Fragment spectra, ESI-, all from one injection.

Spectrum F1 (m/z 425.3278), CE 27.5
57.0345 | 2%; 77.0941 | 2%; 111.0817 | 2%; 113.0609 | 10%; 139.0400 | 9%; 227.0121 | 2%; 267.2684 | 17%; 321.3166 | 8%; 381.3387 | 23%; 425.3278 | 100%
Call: Composition C25H45O5-; not identified further. Confidence 0.98.
Peaks: 57.0345 C3H5O-; 111.0817 C7H11O-; 113.0609 C6H9O2-; 139.0400 C7H7O3-; 267.2684 C18H35O- (C7H10O4 lost); 321.3166 C22H41O- (C3H4O4 lost); 381.3387 C24H45O3- (CO2 lost); 425.3278 C25H45O5- (precursor)

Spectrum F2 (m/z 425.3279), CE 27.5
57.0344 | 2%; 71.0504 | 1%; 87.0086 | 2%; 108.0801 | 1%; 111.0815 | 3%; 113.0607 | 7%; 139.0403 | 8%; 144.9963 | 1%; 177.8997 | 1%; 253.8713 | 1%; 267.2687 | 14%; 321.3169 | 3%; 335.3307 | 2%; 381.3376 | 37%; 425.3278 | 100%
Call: Ion C25H45O5-, likely [M-H]- of C25H46O5; structure open. Confidence 0.98.
Peaks: 57.0344 C3H5O-; 87.0086 C3H3O3-; 111.0815 C7H11O-; 113.0607 C6H9O2-; 139.0403 C7H7O3-; 267.2687 C18H35O- (C7H10O4 lost); 321.3169 C22H41O- (C3H4O4 lost); 381.3376 C24H45O3- (CO2 lost); 425.3278 C25H45O5- (precursor)

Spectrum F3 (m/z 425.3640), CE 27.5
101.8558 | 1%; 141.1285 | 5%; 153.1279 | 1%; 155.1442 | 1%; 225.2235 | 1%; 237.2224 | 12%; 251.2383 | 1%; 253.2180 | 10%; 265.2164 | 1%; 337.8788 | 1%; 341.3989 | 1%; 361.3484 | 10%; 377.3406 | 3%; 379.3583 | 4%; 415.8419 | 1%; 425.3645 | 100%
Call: Composition C26H49O4-; not identified further. Likely class: Fatty Acyls. Confidence 0.98.
Peaks: 141.1285 C9H17O-; 153.1279 C10H17O-; 155.1442 C10H19O-; 225.2235 C15H29O-; 237.2224 C16H29O- (C10H20O3 lost); 251.2383 C17H31O- (C9H18O3 lost); 253.2180 C16H29O2- (C10H20O2 lost); 265.2164 C17H29O2- (C9H20O2 lost); 361.3484 C25H45O- (CH2O2 + H2O lost); 379.3583 C25H47O2- (CH2O2 lost); 425.3645 C26H49O4- (precursor)

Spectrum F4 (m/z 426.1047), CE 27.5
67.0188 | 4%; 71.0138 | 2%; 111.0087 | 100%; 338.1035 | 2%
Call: Formula only (level 4): C18H21NO11, [M-H]-.
Peaks: 67.0188 C4H3O-; 111.0087 C5H3O3-

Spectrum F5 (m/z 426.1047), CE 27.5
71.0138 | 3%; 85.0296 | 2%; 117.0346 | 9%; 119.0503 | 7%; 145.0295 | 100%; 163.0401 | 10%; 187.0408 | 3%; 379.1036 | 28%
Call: Ion C18H20NO11-, likely [M-H]- of C18H21NO11; structure open. Likely class: Cinnamic acids and derivatives. Confidence 0.80.
Peaks: 117.0346 C8H5O-; 119.0503 C8H7O-; 145.0295 C9H5O2-; 163.0401 C9H7O3-

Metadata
Species named by the depositors: Coptis chinensis
Mass spectrometer: Q Exactive
Dataset: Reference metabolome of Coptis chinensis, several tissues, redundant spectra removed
